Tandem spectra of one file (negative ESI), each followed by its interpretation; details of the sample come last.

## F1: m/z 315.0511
95.0126 28
123.0076 47
137.0233 18
145.0283 37
148.0157 52
151.0028 30
165.0182 25
183.0444 42 C12H7O2-
199.0395 48 C12H7O3-
200.0465 26
202.0260 21
211.0395 61 C13H7O3-
212.0465 36
215.0345 39 C12H7O4-
216.0423 54 C12H8O4-•
227.0346 100 C13H7O4- (loss of C3H4O3)
228.0422 40 C13H8O4-•
229.0482 20
232.0373 27
242.0215 23
243.0292 111 C13H7O5- (loss of C3H4O2)
244.0370 43 C13H8O5-•
255.0296 259
256.0368 134 C14H8O5-•
257.0414 43
271.0244 251
271.0601 65 C15H11O5- (loss of CO2)
272.0321 195 C14H8O6-•
283.0246 135
284.0323 278 C15H8O6-•
285.0399 182 C15H9O6- (loss of CH2O)
286.0475 58 C15H10O6-•
287.0560 137 C15H11O6- (loss of CO)
300.0270 172 C15H8O7-•
300.0583 31
315.0506 999 C16H11O7- precursor
-> Ion formula C16H11O7-; adduct and structure open. (p = 1.00). Energy setting: 27.5.

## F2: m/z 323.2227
57.0331 27
59.0126 104
69.0333 17
71.0124 53
71.0488 74
81.0331 15
83.0490 24
85.0281 22
89.0230 21
97.0646 30
101.0232 28
113.0232 32
119.0856 28
121.1012 168
125.0960 108
137.0963 162 C9H13O-
149.0967 64 C10H13O-
151.1117 15
163.1117 21
165.1277 19
171.1018 213 C9H15O3-
172.1057 17
177.1278 16
185.1176 153 C10H17O3-
197.1174 38
209.1175 25
211.1328 27
217.1593 29
223.1346 21
273.1856 65 C18H25O2- (loss of CH6O2)
291.1967 999 C18H27O3- (loss of CH4O)
292.2001 76
305.1769 19
305.2122 363 C19H29O3- (loss of H2O)
306.2167 27
323.2227 725 C19H31O4- precursor
-> Likely formula C19H32O4 ([M-H]-, ion C19H31O4-). Likely class: Fatty Acyls. (p = 0.99). Energy setting: 27.5.

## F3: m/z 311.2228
57.0333 15
59.0124 21
71.0488 8
84.0204 6
97.0277 7
97.0645 10
99.0805 9
102.0318 6
113.0962 34 C7H13O-
121.1013 16
125.0961 28
127.1122 29 C8H15O-
129.0910 10
137.0959 7
139.1119 151 C9H15O-
140.1153 9
153.0906 10
155.1064 13
163.1118 13
165.1279 9
167.1071 10
168.1158 7
171.1018 382 C9H15O3-
172.1048 8
183.1018 8
183.1375 7
185.1175 34 C10H17O3-
193.1229 9
197.1182 16
201.1127 40 C10H17O4-
211.1332 40 C12H19O3-
249.2220 20 C17H29O- (loss of CH2O3)
275.2016 26 C18H27O2- (loss of 2 H2O)
293.2122 470 C18H29O3- (loss of H2O)
294.2168 39
311.2227 999 C18H31O4- precursor
-> Ion formula C18H31O4-; adduct and structure open. Likely class: Fatty Acyls. (p = 1.00). Energy setting: 27.5.

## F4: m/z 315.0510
123.0077 44
145.0287 75 C9H5O2-
148.0158 106
151.0030 41
174.0318 29
183.0447 63 C12H7O2-
185.0600 34 C12H9O2-
187.0401 34 C11H7O3-
199.0385 59
200.0472 33
202.0271 29
211.0390 63
212.0472 51
214.0616 30
215.0338 38
216.0424 55
217.0136 57
227.0343 164 C13H7O4- (loss of C3H4O3)
228.0415 46
229.0511 33 C13H9O4- (loss of C3H2O3)
232.0371 92 C12H8O5-•
243.0302 47 C13H7O5- (loss of C3H4O2)
244.0357 38
255.0295 460
256.0365 227
257.0447 64 C14H9O5- (loss of C2H2O2)
271.0254 92
271.0612 50 C15H11O5- (loss of CO2)
272.0331 102 C14H8O6-•
283.0251 303
284.0324 730 C15H8O6-•
285.0398 414 C15H9O6- (loss of CH2O)
286.0455 30
287.0573 82
300.0273 375 C15H8O7-•
315.0515 999 C16H11O7- precursor
-> Ion formula C16H11O7-; adduct and structure open. (p = 1.00). Energy setting: 27.5.

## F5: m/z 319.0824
68.9969 144
151.0028 237
161.0235 172 C9H5O3-
163.0391 177 C9H7O3-
173.0237 281
174.0314 457 C10H6O3-•
176.0107 217
177.0185 417 C9H5O4-
187.0393 269 C11H7O3-
189.0186 168
192.0422 144 C10H8O4-•
200.0109 144
201.0187 975
202.0262 461 C11H6O4-•
215.0344 277 C12H7O4-
217.0146 221
217.0498 421 C12H9O4-
218.0213 140 C11H6O5-•
229.0139 441
230.0211 257
232.0375 209 C12H8O5-•
245.0093 871
245.0457 622 C13H9O5- (loss of C3H6O2)
246.0162 201
259.0247 477 C13H7O6- (loss of C3H8O)
260.0689 485 C14H12O5-•
261.0403 999 C13H9O6- (loss of C3H6O)
273.0041 152
275.0929 369 C15H15O5- (loss of CO2)
276.0637 417 C14H12O6-•
287.0198 172
289.0355 377 C14H9O7- (loss of C2H6)
291.0519 164 C14H11O7- (loss of C2H4)
291.0878 273 C15H15O6- (loss of CO)
304.0592 197 C15H12O7-•
319.0823 674 C16H15O7- precursor
-> Ion formula C16H15O7-; adduct and structure open. (p = 0.99). Energy setting: 27.5.

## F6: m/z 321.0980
59.0126 16
69.0333 41
85.0283 12
87.0076 15
93.0334 28
111.0440 20
119.0493 13
147.0443 999 C9H7O2-
148.0475 44
155.0346 20
159.0445 24
163.0757 14
172.0522 36
173.0447 49 C7H9O5-
173.0601 59 C11H9O2-
173.1171 15
183.0438 15
186.0680 21
187.0758 41 C12H11O2-
189.0556 16
189.0915 32
197.0601 24
201.0548 19
201.0915 70 C13H13O2-
203.0707 11
204.0786 25
215.0708 23
215.1068 18
216.0790 26
227.1076 112
233.1185 24
245.1181 87
271.0976 32
277.1084 15
289.1082 82
321.0974 23 C16H17O7- precursor
-> Ion formula C16H17O7-; adduct and structure open. Likely class: Organooxygen compounds. (p = 1.00). Energy setting: 27.5.

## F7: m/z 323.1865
55.0177 25
57.0332 60
59.0126 172
71.0126 38
71.0489 284
81.0333 42
83.0493 46 C5H7O-
85.0283 45
95.0490 458
97.0646 119
107.0495 30
109.0648 283
113.0232 32
123.0805 27
125.0964 48 C8H13O-
135.0806 122 C9H11O-
151.0758 108 C9H11O2-
151.1119 63 C10H15O-
165.1275 26
171.1019 999 C9H15O3-
172.1054 36
177.1275 33
189.1280 107 C13H17O-
193.1229 27
196.0514 34
207.1018 24
209.1180 98 C12H17O3-
223.1338 91 C13H19O3-
225.0917 31
233.1175 138 C14H17O3- (loss of C4H10O2)
249.1492 247 C15H21O3- (loss of C3H6O2)
250.1535 35
263.1646 45 C16H23O3- (loss of C2H4O2)
265.1444 28
287.1649 56 C18H23O3- (loss of 2 H2O)
305.1758 222 C18H25O4- (loss of H2O)
-> Ion formula C18H27O5-; adduct and structure open. (p = 1.00). Energy setting: 27.5.

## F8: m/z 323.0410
59.0125 32
68.9968 35
91.0542 38
93.0333 31
102.0465 29
103.0542 210
105.0337 43 C7H5O-
107.0490 25
109.0284 23
119.0492 196 C8H7O-
121.0285 185 C7H5O2-
130.0415 61
131.0493 564 C9H7O-
132.0208 36
133.0286 25
135.0079 40
136.0157 140 C7H4O3-•
146.0365 51
147.0443 621 C9H7O2-
148.0506 40
149.0597 25
175.0393 810 C10H7O3-
176.0429 56
191.0344 42 C10H7O4-
192.0422 22
207.0658 214 C11H11O4-
219.0295 204 C11H7O5-
235.0613 26
237.0402 674 C11H9O6- (loss of C3H2O3)
238.0440 21
247.0242 52 C12H7O6- (loss of C2H4O3)
251.0560 999 C12H11O6- (loss of C2O3)
252.0593 62
279.0511 311 C13H11O7- (loss of CO2)
280.0539 28
323.0401 94 C14H11O9- precursor
-> Likely formula C14H12O9 ([M-H]-, ion C14H11O9-). (p = 0.96). Energy setting: 27.5.

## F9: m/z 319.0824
57.0331 78
87.0074 83
93.0334 124
101.0232 106
109.0284 114
119.0492 164 C8H7O-
145.0283 118
146.0359 68
147.0443 89 C9H7O2-
149.0597 251
159.0446 186 C10H7O2-
160.0513 62
161.0235 83 C9H5O3-
163.0392 137 C9H7O3-
172.0523 212 C11H8O2-•
173.0599 420 C11H9O2-
174.0670 101
175.0752 98
183.0446 152 C12H7O2-
187.0398 310 C11H7O3-
187.0758 799 C12H11O2-
197.0595 88
198.0681 363 C13H10O2-•
201.0552 227 C12H9O3-
201.0914 150 C13H13O2-
202.0629 410 C12H10O3-•
203.1069 210 C13H15O2-
211.0755 104 C14H11O2-
213.0916 999 C14H13O2-
214.0944 67
215.0706 225 C13H11O3-
229.0868 90 C14H13O3- (loss of C2H2O4)
231.1023 640 C14H15O3- (loss of C2O4)
257.0811 94 C15H13O4- (loss of CH2O3)
275.0927 180 C15H15O5- (loss of CO2)
319.0837 145 C16H15O7- precursor
-> Ion formula C16H15O7-; adduct and structure open. (p = 1.00). Energy setting: 27.5.

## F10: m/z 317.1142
104.0492 20
118.0286 14
122.0600 63
124.0758 56 C7H10NO-
136.0758 133 C8H10NO-
150.0553 23
164.0349 22
181.0372 10
185.0715 25
196.0761 24
198.0429 17
200.1071 10
203.0826 12
212.1091 15
225.0670 25
226.0735 23
227.0821 90 C13H11N2O2- (loss of C3H6O3)
227.1184 11
237.1027 14
239.0821 33
240.0900 66
243.1137 53 C14H15N2O2- (loss of C2H2O3)
255.1138 293 C15H15N2O2- (loss of CH2O3)
256.1175 22
273.1245 999 C15H17N2O3- (loss of CO2)
274.1278 80
317.1141 75 C16H17N2O5- precursor
-> Likely formula C16H18N2O5 ([M-H]-, ion C16H17N2O5-). (p = 0.95). Energy setting: 27.5.

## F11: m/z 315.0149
63.0225 46
65.0020 153
83.0126 72
93.0335 39
107.0127 211
109.0283 39
109.9997 51
121.0285 38
133.0281 39
135.0080 120
143.0490 57
145.0286 46
147.0441 55
149.0234 79
151.0028 999
152.0090 44
159.0441 55
161.0236 50
163.0027 87
169.0135 46
171.0441 75
178.9978 604
187.0391 103
189.0184 57
199.0394 57 C12H7O3-
201.0189 57
203.0347 83
215.0344 188 C12H7O4- (loss of C3O4)
217.0135 49
219.0299 39
231.0289 86 C12H7O5- (loss of C3O3)
243.0298 184 C13H7O5- (loss of C2O3)
259.0248 181 C13H7O6- (loss of C2O2)
271.0247 125
287.0198 499
315.0148 839 C15H7O8- precursor
-> Likely formula C15H8O8 ([M-H]-, ion C15H7O8-). (p = 0.99). Energy setting: 27.5.
Ranked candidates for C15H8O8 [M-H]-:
  O=C1C=C(c2oc3cc(O)cc(O)c3c(=O)c2O)C=C(O)C1=O, p=0.20
  O=C1C=CC(c2oc3cc(O)cc(O)c3c(=O)c2O)=C(O)C1=O, p=0.08
  none of these, p=0.72

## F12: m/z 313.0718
158.0365 74
169.0287 58
170.0366 169 C11H6O2-•
174.0314 119 C10H6O3-•
182.0368 66
185.0238 69
186.0315 135 C11H6O3-•
197.0238 93
198.0316 402
200.0109 82
201.0186 212
202.0263 90
210.0316 190
211.0392 63 C13H7O3-
213.0186 132
214.0265 304
225.0191 85
225.0549 95 C14H9O3- (loss of C3H4O3)
226.0266 613
227.0329 98
229.0137 180
230.0215 93
241.0143 77
242.0217 996
243.0258 79
253.0141 130
254.0217 230
255.0291 79
269.0091 79
270.0169 999
271.0207 87
281.0092 95
283.0246 103
285.0403 904 C15H9O6- (loss of C2H4)
286.0440 63
298.0120 288
-> Likely formula C17H14O6 ([M-H]-, ion C17H13O6-). (p = 0.94). Energy setting: 27.5.

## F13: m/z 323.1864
57.0333 109
59.0125 164
71.0127 58
71.0490 272
81.0333 45
83.0489 43
89.0231 37
93.0333 30
95.0491 500
97.0648 103
109.0649 342 C7H9O-
113.0232 33
123.0806 26
125.0962 70 C8H13O-
127.1117 26
133.0653 27
135.0806 137 C9H11O-
151.0753 99
151.1121 71 C10H15O-
171.1019 999 C9H15O3-
172.1055 43
177.1276 39
185.1173 48 C10H17O3-
189.1283 108 C13H17O-
196.0532 37
209.1180 97 C12H17O3-
223.1334 161 C13H19O3-
225.0917 32
233.1184 113 C14H17O3- (loss of C4H10O2)
249.1494 251 C15H21O3- (loss of C3H6O2)
263.1653 68 C16H23O3- (loss of C2H4O2)
265.1444 49 C15H21O4- (loss of C3H6O)
287.1647 79 C18H23O3- (loss of 2 H2O)
305.1761 233 C18H25O4- (loss of H2O)
306.1789 28
323.1888 36 C18H27O5- precursor
-> Ion formula C18H27O5-; adduct and structure open. (p = 1.00). Energy setting: 27.5.

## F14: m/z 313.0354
158.0364 26
169.0282 19
170.0366 52 C11H6O2-•
174.0314 43 C10H6O3-•
182.0362 23
185.0233 22
186.0312 41 C11H6O3-•
197.0237 34
198.0315 136
200.0107 26
201.0186 64
202.0260 23
210.0317 71
211.0391 18 C13H7O3-
213.0190 34
213.0553 18 C13H9O3- (loss of C3O4)
214.0266 97
225.0192 29
225.0549 37 C14H9O3- (loss of C2O4)
226.0267 214
227.0328 34
229.0138 59
230.0214 36
242.0217 262
243.0270 26
253.0143 33
254.0218 84
269.0106 29
269.0431 22
270.0169 265
271.0219 25
281.0093 29
283.0249 22
285.0404 219 C15H9O6- (loss of CO)
298.0117 115
313.0354 999 C16H9O7- precursor
-> Ion formula C16H9O7-; adduct and structure open. (p = 1.00). Energy setting: 27.5.

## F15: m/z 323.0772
59.0126 151
71.0124 140
72.9919 121
87.0075 160
93.0333 142
99.0076 277
117.0334 90
119.0493 215 C8H7O-
131.0495 142 C9H7O-
145.0651 165 C10H9O-
147.0443 655 C9H7O2-
149.0599 162 C9H9O2-
159.0442 205 C10H7O2-
161.0234 79 C9H5O3-
161.0598 91 C10H9O2-
169.0649 114 C12H9O-
173.0598 158 C11H9O2-
174.0315 146 C10H6O3-•
175.0393 530 C10H7O3-
177.0550 216 C10H9O3-
187.0755 350 C12H11O2-
189.0552 308 C11H9O3-
191.0708 148 C11H11O3-
201.0548 240 C12H9O3-
202.0271 122 C11H6O4-•
203.0344 999 C11H7O4-
205.0499 162 C11H9O4-
217.0500 231 C12H9O4-
219.0660 207 C12H11O4-
221.0449 251 C11H9O5-
235.0604 94 C12H11O5- (loss of C3H4O3)
247.0248 290 C12H7O6- (loss of C3H8O2)
249.0616 146
263.0557 304 C13H11O6- (loss of C2H4O2)
279.0505 141 C13H11O7- (loss of C2H4O)
323.0766 280 C15H15O8- precursor
-> Ion formula C15H15O8-; adduct and structure open. (p = 0.95). Energy setting: 27.5.

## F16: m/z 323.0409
59.0124 46
69.0333 14
71.0125 19
72.9919 16
75.0073 12
85.0282 18
87.0074 21
97.0648 15
119.0490 64
130.0415 25
131.0494 62 C9H7O-
133.0284 21
146.0363 23
147.0443 213 C9H7O2-
149.0599 19
157.0286 35
158.0360 34
159.0442 198 C10H7O2-
161.0235 88 C9H5O3-
163.0395 12
173.0239 16
173.0593 15
174.0313 189 C10H6O3-•
175.0393 454 C10H7O3-
176.0440 19
177.0549 144 C10H9O3-
191.1076 19
201.0180 12
202.0268 167 C11H6O4-•
203.0345 999 C11H7O4-
204.0383 61
217.0504 191 C12H9O4-
217.1237 15
235.0608 72 C12H11O5- (loss of C2O4)
247.0247 233 C12H7O6- (loss of C2H4O3)
279.0512 112 C13H11O7- (loss of CO2)
-> Likely formula C14H12O9 ([M-H]-, ion C14H11O9-). (p = 0.99). Energy setting: 27.5.

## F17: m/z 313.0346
158.0365 26
169.0286 21
170.0366 63 C11H6O2-•
174.0314 39 C10H6O3-•
182.0365 22
185.0238 26
186.0314 45 C11H6O3-•
197.0238 34
198.0316 129
200.0109 30
201.0187 75
202.0265 27
210.0316 64
213.0189 44
214.0265 111
225.0194 33
225.0549 27 C14H9O3- (loss of C2O4)
226.0267 201
227.0335 32
229.0137 55
230.0215 24
241.0140 21
242.0217 333
243.0259 22
253.0142 43
254.0218 74
255.0288 20
269.0094 25
270.0170 323
271.0214 26
281.0094 32
283.0248 30
285.0405 299 C15H9O6- (loss of CO)
286.0435 21
298.0119 102
313.0354 999 C16H9O7- precursor
-> Ion formula C16H9O7-; adduct and structure open. (p = 1.00). Energy setting: 27.5.

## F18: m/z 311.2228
59.0125 13
71.0124 6
74.0354 5
113.0962 7 C7H13O-
115.0751 8
127.0757 7 C7H11O2-
139.1124 7 C9H15O-
167.1434 25 C11H19O-
171.1014 15
183.0091 7
183.1383 25 C11H19O2-
195.1384 110 C12H19O2-
211.1331 17 C12H19O3-
213.1481 9
242.1512 7
265.2159 8
267.2323 13 C17H31O2- (loss of CO2)
293.2123 93 C18H29O3- (loss of H2O)
311.2227 999 C18H31O4- precursor
-> Ion formula C18H31O4-; adduct and structure open. Likely class: Fatty Acyls. (p = 1.00). Energy setting: 27.5.
